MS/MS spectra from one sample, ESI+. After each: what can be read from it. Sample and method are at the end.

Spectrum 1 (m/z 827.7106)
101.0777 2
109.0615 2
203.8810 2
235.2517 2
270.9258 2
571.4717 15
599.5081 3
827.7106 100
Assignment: Tentative composition C51H96NaO6+.
Annotated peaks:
827.7106 precursor
571.4717 C35H64NaO4+
109.0615 C5H10NaO+

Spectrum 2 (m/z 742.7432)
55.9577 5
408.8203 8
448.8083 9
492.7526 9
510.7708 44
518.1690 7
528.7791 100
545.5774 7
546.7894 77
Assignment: No confident match or formula.

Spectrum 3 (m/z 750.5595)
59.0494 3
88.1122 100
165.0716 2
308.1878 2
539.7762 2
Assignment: Unassigned.

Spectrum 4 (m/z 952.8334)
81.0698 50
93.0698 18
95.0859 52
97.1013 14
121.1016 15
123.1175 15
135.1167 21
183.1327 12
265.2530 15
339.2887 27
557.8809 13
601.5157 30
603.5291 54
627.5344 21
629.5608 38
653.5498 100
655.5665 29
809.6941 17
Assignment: Composition C61H110NO6+; not identified further. Class: Glycerolipids. (p = 0.99).
Annotated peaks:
655.5665 C43H75O4+
653.5498 C43H73O4+
627.5344 C41H71O4+
339.2887 C21H39O3+
265.2530 C18H33O+
135.1167 C10H15+
123.1175 C9H15+
121.1016 C9H13+
97.1013 C7H13+
95.0859 C7H11+
93.0698 C7H9+
81.0698 C6H9+

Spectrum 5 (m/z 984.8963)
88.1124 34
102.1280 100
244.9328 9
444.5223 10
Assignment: Composition C63H118NO6+; not identified further. (p = 0.96).

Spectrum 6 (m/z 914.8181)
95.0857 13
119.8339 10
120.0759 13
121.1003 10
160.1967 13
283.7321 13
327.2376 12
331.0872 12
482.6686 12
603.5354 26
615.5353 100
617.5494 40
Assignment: [M+NH4]+ of TG 55:4, C58H104O6 (rule-based lipid annotation).
Annotated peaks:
617.5494 C40H73O4+
615.5353 C40H71O4+
603.5354 C39H71O4+
95.0857 C7H11+

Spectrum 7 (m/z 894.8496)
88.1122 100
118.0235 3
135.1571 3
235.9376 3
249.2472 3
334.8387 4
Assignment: Composition C56H112NO6+; not identified further. (p = 0.92).

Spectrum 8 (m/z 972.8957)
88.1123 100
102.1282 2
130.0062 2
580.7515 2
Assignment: Composition C62H118NO6+; not identified further. Class: Glycerolipids. (p = 0.92).

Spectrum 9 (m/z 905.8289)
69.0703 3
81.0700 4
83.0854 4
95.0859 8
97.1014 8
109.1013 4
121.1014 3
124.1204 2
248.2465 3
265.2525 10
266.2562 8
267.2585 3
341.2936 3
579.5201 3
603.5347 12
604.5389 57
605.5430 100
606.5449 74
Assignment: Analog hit: TG 54:2 | [M+NH4]+ | delta +0.9952 | +N -CH. That gives C56H105NO6 ([M+NH4]+). Treat the relationship as a lead only.
Annotated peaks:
606.5449 C38H72NO4+
603.5347 C39H71O4+
265.2525 C18H33O+
121.1014 C9H13+
109.1013 C8H13+
97.1014 C7H13+
95.0859 C7H11+

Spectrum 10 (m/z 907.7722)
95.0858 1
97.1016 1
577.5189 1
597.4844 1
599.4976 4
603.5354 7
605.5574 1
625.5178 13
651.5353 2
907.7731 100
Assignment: Tentative composition C57H104NaO6+.
Annotated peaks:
907.7731 precursor
651.5353 C41H72NaO4+
603.5354 C39H71O4+
97.1016 C7H13+

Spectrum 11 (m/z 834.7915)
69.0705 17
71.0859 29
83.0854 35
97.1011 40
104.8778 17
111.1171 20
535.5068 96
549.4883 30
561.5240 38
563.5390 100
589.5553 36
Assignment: [M+NH4]+ of C53H100O5. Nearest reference: TG O-50:2; the fit is partial. Only the total of carbons and double bonds is known.
Annotated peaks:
589.5553 C39H73O3+
563.5390 C37H71O3+
561.5240 C37H69O3+
549.4883 C35H65O4+
535.5068 C35H67O3+
111.1171 C8H15+
97.1011 C7H13+
83.0854 C6H11+
71.0859 C5H11+

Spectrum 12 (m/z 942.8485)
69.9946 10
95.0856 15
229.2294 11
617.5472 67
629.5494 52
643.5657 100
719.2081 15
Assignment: Lipid: TG 57:4 (C60H108O6, [M+NH4]+).
Annotated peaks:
643.5657 C42H75O4+
629.5494 C41H73O4+
95.0856 C7H11+

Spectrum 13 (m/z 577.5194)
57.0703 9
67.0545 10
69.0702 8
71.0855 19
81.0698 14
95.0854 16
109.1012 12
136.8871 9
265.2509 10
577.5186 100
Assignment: Tentative composition C37H69O4+.
Annotated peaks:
577.5186 precursor
109.1012 C8H13+
95.0854 C7H11+
81.0698 C6H9+
71.0855 C5H11+
69.0702 C5H9+
67.0545 C5H7+
57.0703 C4H9+

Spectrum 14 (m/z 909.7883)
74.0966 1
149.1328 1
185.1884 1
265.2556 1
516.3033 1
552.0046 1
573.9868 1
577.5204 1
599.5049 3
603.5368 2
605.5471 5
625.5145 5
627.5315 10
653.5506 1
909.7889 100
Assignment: Ion C57H106NaO6+, likely [M+Na]+ of C57H106O6; structure open. Class: Glycerolipids. (p = 0.90).
Annotated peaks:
909.7889 precursor
653.5506 C41H74NaO4+
627.5315 C39H72NaO4+
605.5471 C37H74NaO4+
603.5368 C39H71O4+
599.5049 C39H67O4+
577.5204 C37H69O4+
149.1328 C11H17+

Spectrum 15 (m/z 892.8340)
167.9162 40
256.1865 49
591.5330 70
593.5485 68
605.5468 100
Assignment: triacylglycerol; TG 53:1; C56H106O6; [M+NH4]+.
Annotated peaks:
593.5485 C38H73O4+
591.5330 C38H71O4+

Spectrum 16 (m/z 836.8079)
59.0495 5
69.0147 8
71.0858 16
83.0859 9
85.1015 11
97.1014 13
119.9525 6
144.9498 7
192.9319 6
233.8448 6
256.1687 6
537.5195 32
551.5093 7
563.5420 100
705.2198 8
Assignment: Tentative composition C53H106NO5+.
Annotated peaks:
563.5420 C37H71O3+
97.1014 C7H13+
85.1015 C6H13+
83.0859 C6H11+
71.0858 C5H11+
59.0495 C3H7O+

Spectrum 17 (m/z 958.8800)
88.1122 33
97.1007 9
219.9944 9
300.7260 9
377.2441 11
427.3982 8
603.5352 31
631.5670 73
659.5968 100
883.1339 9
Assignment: Composition C61H116NO6+; not identified further. Class: Glycerolipids. (p = 1.00).
Annotated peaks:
659.5968 C43H79O4+
631.5670 C41H75O4+
603.5352 C39H71O4+
97.1007 C7H13+

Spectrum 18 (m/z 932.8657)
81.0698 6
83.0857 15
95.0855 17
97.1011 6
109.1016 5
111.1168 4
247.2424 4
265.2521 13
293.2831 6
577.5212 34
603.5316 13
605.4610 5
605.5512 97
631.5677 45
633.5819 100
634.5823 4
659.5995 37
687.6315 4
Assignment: Lipid: TG 56:2 (C59H110O6, [M+NH4]+). Only the total of carbons and double bonds is known.
Annotated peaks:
659.5995 C43H79O4+
633.5819 C41H77O4+
631.5677 C41H75O4+
605.5512 C39H73O4+
577.5212 C37H69O4+
293.2831 C20H37O+
265.2521 C18H33O+
111.1168 C8H15+
109.1016 C8H13+
97.1011 C7H13+
95.0855 C7H11+
83.0857 C6H11+
81.0698 C6H9+

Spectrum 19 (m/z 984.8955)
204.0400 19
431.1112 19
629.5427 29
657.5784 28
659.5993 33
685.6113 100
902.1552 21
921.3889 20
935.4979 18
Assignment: Level 3: TG 60:4 | C63H114O6 | [M+NH4]+.
Annotated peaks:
685.6113 C45H81O4+
659.5993 C43H79O4+

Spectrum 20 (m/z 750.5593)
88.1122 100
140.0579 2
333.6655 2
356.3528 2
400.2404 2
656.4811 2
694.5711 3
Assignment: No annotation.

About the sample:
Species: Homo sapiens
Acquired on: Thermo Q Exactive Orbitrap
Method: positive polarity, reversed-phase C18
Extract: butanol-methanol (1:1)
Material: LNCaP AI cells
Strain: LNCaP AI
Sample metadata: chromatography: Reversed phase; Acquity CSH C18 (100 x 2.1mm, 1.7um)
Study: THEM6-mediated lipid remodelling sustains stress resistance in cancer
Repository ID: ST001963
